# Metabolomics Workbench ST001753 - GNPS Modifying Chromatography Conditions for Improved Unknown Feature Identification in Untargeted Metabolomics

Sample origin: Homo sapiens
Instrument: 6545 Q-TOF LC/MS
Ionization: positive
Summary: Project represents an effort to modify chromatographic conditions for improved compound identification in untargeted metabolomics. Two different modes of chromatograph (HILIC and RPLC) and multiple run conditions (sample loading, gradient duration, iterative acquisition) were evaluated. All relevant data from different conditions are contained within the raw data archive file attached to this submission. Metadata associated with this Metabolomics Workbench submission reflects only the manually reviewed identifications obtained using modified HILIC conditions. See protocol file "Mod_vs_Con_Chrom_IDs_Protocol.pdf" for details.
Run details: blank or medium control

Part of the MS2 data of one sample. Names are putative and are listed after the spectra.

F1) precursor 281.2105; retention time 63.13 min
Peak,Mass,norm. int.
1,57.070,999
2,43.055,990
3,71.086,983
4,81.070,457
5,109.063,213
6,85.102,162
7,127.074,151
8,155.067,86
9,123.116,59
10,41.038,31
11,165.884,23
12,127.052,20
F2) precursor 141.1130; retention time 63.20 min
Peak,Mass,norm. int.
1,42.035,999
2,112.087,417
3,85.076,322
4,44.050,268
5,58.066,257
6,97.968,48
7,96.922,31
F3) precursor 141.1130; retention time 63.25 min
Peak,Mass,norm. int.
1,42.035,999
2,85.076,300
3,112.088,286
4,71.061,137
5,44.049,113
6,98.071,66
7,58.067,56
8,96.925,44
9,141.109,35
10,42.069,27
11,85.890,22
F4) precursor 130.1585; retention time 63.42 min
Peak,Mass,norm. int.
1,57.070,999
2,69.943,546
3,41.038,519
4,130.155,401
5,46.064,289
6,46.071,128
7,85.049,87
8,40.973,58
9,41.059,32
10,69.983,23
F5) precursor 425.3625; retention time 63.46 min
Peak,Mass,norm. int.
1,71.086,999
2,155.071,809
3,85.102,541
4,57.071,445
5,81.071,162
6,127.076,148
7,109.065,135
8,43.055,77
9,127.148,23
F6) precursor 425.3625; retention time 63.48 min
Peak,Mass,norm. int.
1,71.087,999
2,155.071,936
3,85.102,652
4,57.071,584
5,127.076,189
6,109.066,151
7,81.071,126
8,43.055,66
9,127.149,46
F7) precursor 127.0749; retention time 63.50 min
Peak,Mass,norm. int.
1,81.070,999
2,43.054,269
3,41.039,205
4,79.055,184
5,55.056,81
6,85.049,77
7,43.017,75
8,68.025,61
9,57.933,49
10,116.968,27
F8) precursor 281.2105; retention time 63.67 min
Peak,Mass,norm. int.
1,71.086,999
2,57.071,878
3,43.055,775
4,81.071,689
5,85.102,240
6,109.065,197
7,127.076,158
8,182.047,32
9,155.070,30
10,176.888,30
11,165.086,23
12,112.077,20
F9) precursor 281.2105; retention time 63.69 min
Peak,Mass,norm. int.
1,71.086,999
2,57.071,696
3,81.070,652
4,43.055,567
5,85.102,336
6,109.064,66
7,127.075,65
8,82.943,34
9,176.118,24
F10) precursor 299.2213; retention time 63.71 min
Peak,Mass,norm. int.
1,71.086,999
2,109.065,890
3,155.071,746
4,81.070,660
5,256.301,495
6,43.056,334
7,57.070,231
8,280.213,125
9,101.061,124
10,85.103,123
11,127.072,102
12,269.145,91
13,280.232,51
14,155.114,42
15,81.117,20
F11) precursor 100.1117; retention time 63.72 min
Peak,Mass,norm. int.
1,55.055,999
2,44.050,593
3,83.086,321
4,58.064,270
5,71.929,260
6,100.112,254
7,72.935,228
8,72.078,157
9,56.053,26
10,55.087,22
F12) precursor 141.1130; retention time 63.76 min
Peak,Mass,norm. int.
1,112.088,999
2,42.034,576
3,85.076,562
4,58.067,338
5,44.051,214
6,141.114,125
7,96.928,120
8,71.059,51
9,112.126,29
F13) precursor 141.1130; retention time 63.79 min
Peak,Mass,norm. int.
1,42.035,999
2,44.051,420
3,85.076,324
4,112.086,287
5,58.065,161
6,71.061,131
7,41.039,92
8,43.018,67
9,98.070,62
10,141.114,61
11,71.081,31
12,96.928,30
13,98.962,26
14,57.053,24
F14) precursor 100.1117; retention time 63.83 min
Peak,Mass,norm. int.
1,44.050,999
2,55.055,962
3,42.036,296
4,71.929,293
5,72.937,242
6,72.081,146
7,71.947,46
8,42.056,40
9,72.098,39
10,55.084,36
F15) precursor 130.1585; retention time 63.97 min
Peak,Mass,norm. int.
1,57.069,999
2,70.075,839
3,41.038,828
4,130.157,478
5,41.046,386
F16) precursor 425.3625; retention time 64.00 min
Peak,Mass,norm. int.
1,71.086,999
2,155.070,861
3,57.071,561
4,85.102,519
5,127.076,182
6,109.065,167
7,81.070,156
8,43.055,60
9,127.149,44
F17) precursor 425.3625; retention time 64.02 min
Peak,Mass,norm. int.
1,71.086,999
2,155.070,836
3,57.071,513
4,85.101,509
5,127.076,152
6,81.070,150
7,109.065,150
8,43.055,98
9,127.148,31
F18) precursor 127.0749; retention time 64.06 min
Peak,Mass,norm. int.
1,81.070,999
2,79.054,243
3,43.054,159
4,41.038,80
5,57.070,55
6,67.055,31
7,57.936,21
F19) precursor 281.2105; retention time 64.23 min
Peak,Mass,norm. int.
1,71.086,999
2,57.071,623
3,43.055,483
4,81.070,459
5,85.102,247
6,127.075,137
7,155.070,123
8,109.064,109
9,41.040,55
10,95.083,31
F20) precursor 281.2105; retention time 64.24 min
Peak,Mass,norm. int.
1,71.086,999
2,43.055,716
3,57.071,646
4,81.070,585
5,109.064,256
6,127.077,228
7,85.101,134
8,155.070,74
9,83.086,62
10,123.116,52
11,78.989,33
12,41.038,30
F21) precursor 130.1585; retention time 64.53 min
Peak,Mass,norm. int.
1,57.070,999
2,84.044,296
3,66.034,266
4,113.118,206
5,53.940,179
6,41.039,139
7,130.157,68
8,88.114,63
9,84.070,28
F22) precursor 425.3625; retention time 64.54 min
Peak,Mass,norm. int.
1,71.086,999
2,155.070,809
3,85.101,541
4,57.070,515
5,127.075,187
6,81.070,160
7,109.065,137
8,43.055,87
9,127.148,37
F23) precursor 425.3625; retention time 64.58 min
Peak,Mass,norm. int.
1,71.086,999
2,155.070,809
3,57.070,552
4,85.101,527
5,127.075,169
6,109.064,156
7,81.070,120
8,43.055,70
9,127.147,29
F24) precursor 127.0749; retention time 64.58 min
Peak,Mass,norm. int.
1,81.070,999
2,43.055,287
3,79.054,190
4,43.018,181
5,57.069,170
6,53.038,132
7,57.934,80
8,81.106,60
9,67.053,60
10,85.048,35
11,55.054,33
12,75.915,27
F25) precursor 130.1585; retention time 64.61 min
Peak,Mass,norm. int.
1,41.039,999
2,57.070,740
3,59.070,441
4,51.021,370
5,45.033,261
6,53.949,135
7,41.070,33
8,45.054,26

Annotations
F1 (281.2105): Composition C17H29O3+; not identified further.
Assigned peaks: 85.102 C6H13+; 81.070 C6H9+; 71.086 C5H11+; 57.070 C4H9+; 43.055 C3H7+
F2 (141.1130): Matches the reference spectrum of Methenamine. Formula C6H12N4, ion [M+H]+, structure C1N2CN3CN(C2)CN1C3. A positional isomer or stereoisomer could give the same spectrum.
Assigned peaks: 112.087 C5H10N3+ (CH3N lost); 85.076 C4H9N2+ (C2H4N2 lost); 44.050 C2H6N+ (C4H7N3 lost); 42.035 C2H4N+ (C4H9N3 lost)
F3 (141.1130): Methenamine, C6H12N4, [M+H]+, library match (level 2). SMILES C1N2CN3CN1CN(C2)C3 Regioisomers cannot be ruled out by MS2.
Assigned peaks: 112.088 C5H10N3+ (CH3N lost); 98.071 C4H8N3+ (C2H5N lost); 85.076 C4H9N2+ (C2H4N2 lost); 71.061 C3H7N2+ (C3H6N2 lost); 44.049 C2H6N+ (C4H7N3 lost)
F4 (130.1585): Composition C8H20N+; not identified further. Confidence 1.00.
Assigned peaks: 57.070 C4H9+ (C4H11N lost); 46.064 C2H8N+ (C6H12 lost); 41.038 C3H5+ (C5H15N lost)
F5 (425.3625): Putatively DINCH (C26H48O4, [M+H]+): CC(C)CCCCCCOC(=O)C1CCCCC1C(=O)OCCCCCCC(C)C.
Assigned peaks: 155.071 C8H11O3+; 127.148 C9H19+ (*CCCCCCC(C)C); 127.076 C7H11O2+; 109.065 C7H9O+; 85.102 C6H13+ (*CCCC(C)C); 81.071 C6H9+; 71.086 C5H11+ (*CCC(C)C)
F6 (425.3625): [M+H]+, C26H48O4, CC(C)CCCCCCOC(=O)C1CCCCC1C(=O)OCCCCCCC(C)C, DINCH [level 2].
Assigned peaks: 155.071 C8H11O3+; 127.149 C9H19+ (*CCCCCCC(C)C); 127.076 C7H11O2+; 109.066 C7H9O+; 85.102 C6H13+ (*CCCC(C)C); 81.071 C6H9+; 71.087 C5H11+ (*CCC(C)C); 57.071 C4H9+ (*CC(C)C)
F7 (127.0749): Composition C7H11O2+; not identified further.
Assigned peaks: 81.070 C6H9+ (CH2O2 lost); 79.055 C6H7+ (CH4O2 lost); 43.054 C3H7+ (C4H4O2 lost); 43.017 C2H3O+ (C5H8O lost); 41.039 C3H5+ (C4H6O2 lost)
F8 (281.2105): Composition C17H29O3+; not identified further. Confidence 0.99.
Assigned peaks: 127.076 C7H11O2+; 109.065 C7H9O+; 85.102 C6H13+; 81.071 C6H9+; 71.086 C5H11+; 57.071 C4H9+; 43.055 C3H7+
F9 (281.2105): Composition C17H29O3+; not identified further. Confidence 0.99.
Assigned peaks: 127.075 C7H11O2+; 109.064 C7H9O+; 85.102 C6H13+; 81.070 C6H9+; 71.086 C5H11+; 57.071 C4H9+; 43.055 C3H7+
F10 (299.2213): Ion C17H31O4+, likely [M+H]+ of C17H30O4; structure open.
Assigned peaks: 155.071 C8H11O3+; 109.065 C7H9O+; 81.070 C6H9+; 71.086 C5H11+; 57.070 C4H9+
Chance of each structure for C17H30O4 [M+H]+: 7% 2-(7-methyloctoxycarbonyl)cyclohexane-1-carboxylic acid, CC(C)CCCCCCOC(=O)C1CCCCC1C(=O)O (in silico); 5% Mono-isononyl-cyclohexane-1,2-dicarboxylate, CCCCC(C)CCCOC(=O)C1CCCCC1C(=O)O; 88% none of these
F11 (100.1117): Composition C6H14N+; not identified further.
Assigned peaks: 100.112 C6H14N+ (precursor); 83.086 C6H11+ (NH3 lost); 58.064 C3H8N+ (C3H6 lost); 55.055 C4H7+ (C2H7N lost); 44.050 C2H6N+ (C4H8 lost)
F12 (141.1130): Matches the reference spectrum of Methenamine. Formula C6H12N4, ion [M+H]+, structure C1N2CN3CN1CN(C2)C3.
Assigned peaks: 141.114 C6H13N4+ (precursor); 112.088 C5H10N3+ (CH3N lost); 85.076 C4H9N2+ (C2H4N2 lost); 42.034 C2H4N+ (C4H9N3 lost)
F13 (141.1130): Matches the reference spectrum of Methenamine. Formula C6H12N4, ion [M+H]+, structure C1N2CN3CN1CN(C2)C3. Belongs to Organoheterocyclic compounds / Triazinanes.
Assigned peaks: 141.114 C6H13N4+ (precursor); 112.086 C5H10N3+ (CH3N lost); 85.076 C4H9N2+ (C2H4N2 lost); 71.061 C3H7N2+ (C3H6N2 lost); 58.065 C3H8N+ (C3H5N3 lost); 42.035 C2H4N+ (C4H9N3 lost)
F14 (100.1117): Ion C6H14N+, likely [M+H]+ of C6H13N; structure open. Confidence 0.93.
Assigned peaks: 72.081 C4H10N+ (C2H4 lost); 55.055 C4H7+ (C2H7N lost); 44.050 C2H6N+ (C4H8 lost)
Chance of each structure for C6H13N [M+H]+: 23% CC1CCCCN1; 6% 4-Methylpiperidine, CC1CCNCC1; 5% Hexamethyleneimine, C1CCCNCC1; 5% Cyclohexylamine, NC1CCCCC1; 61% none of these
F15 (130.1585): Composition C8H20N+; not identified further.
Assigned peaks: 57.069 C4H9+ (C4H11N lost); 41.038 C3H5+ (C5H15N lost)
F16 (425.3625): [M+H]+, C26H48O4, CC(C)CCCCCCOC(=O)C1CCCCC1C(=O)OCCCCCCC(C)C, DINCH [level 2].
Assigned peaks: 155.070 C8H11O3+; 127.149 C9H19+ (*CCCCCCC(C)C); 127.076 C7H11O2+; 109.065 C7H9O+; 85.102 C6H13+ (*CCCC(C)C); 81.070 C6H9+; 71.086 C5H11+ (*CCC(C)C); 57.071 C4H9+ (*CC(C)C)
F17 (425.3625): Putatively DINCH (C26H48O4, [M+H]+): CC(C)CCCCCCOC(=O)C1CCCCC1C(=O)OCCCCCCC(C)C.
Assigned peaks: 155.070 C8H11O3+; 127.148 C9H19+ (*CCCCCCC(C)C); 127.076 C7H11O2+; 109.065 C7H9O+; 85.101 C6H13+ (*CCCC(C)C); 81.070 C6H9+; 71.086 C5H11+ (*CCC(C)C); 57.071 C4H9+ (*CC(C)C)
F18 (127.0749): Composition C7H11O2+; not identified further.
Assigned peaks: 81.070 C6H9+ (CH2O2 lost); 79.054 C6H7+ (CH4O2 lost); 57.070 C4H9+ (C3H2O2 lost); 43.054 C3H7+ (C4H4O2 lost); 41.038 C3H5+ (C4H6O2 lost)
F19 (281.2105): Composition C17H29O3+; not identified further.
Assigned peaks: 155.070 C8H11O3+; 127.075 C7H11O2+; 109.064 C7H9O+; 81.070 C6H9+; 71.086 C5H11+; 57.071 C4H9+; 43.055 C3H7+
F20 (281.2105): Composition C17H29O3+; not identified further. Confidence 0.99.
Assigned peaks: 155.070 C8H11O3+; 123.116 C9H15+; 109.064 C7H9O+; 85.101 C6H13+; 83.086 C6H11+; 81.070 C6H9+; 71.086 C5H11+; 57.071 C4H9+; 43.055 C3H7+
F21 (130.1585): Composition C8H20N+; not identified further. Class: Organonitrogen compounds. Confidence 0.99.
Assigned peaks: 57.070 C4H9+ (C4H11N lost); 41.039 C3H5+ (C5H15N lost)
F22 (425.3625): DINCH, C26H48O4, [M+H]+, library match (level 2). SMILES CC(C)CCCCCCOC(=O)C1CCCCC1C(=O)OCCCCCCC(C)C.
Assigned peaks: 155.070 C8H11O3+; 127.148 C9H19+ (*CCCCCCC(C)C); 127.075 C7H11O2+; 109.065 C7H9O+; 85.101 C6H13+ (*CCCC(C)C); 81.070 C6H9+; 71.086 C5H11+ (*CCC(C)C); 57.070 C4H9+ (*CC(C)C)
F23 (425.3625): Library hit: DINCH; C26H48O4; [M+H]+; CC(C)CCCCCCOC(=O)C1CCCCC1C(=O)OCCCCCCC(C)C.
Assigned peaks: 155.070 C8H11O3+; 127.147 C9H19+ (*CCCCCCC(C)C); 127.075 C7H11O2+; 109.064 C7H9O+; 85.101 C6H13+ (*CCCC(C)C); 81.070 C6H9+; 71.086 C5H11+ (*CCC(C)C); 57.070 C4H9+ (*CC(C)C)
F24 (127.0749): Composition C7H11O2+; not identified further.
Assigned peaks: 81.070 C6H9+ (CH2O2 lost); 79.054 C6H7+ (CH4O2 lost); 57.069 C4H9+ (C3H2O2 lost); 53.038 C4H5+ (C3H6O2 lost); 43.055 C3H7+ (C4H4O2 lost); 43.018 C2H3O+ (C5H8O lost)
F25 (130.1585): Composition C8H20N+; not identified further.
Assigned peaks: 57.070 C4H9+ (C4H11N lost); 41.039 C3H5+ (C5H15N lost)
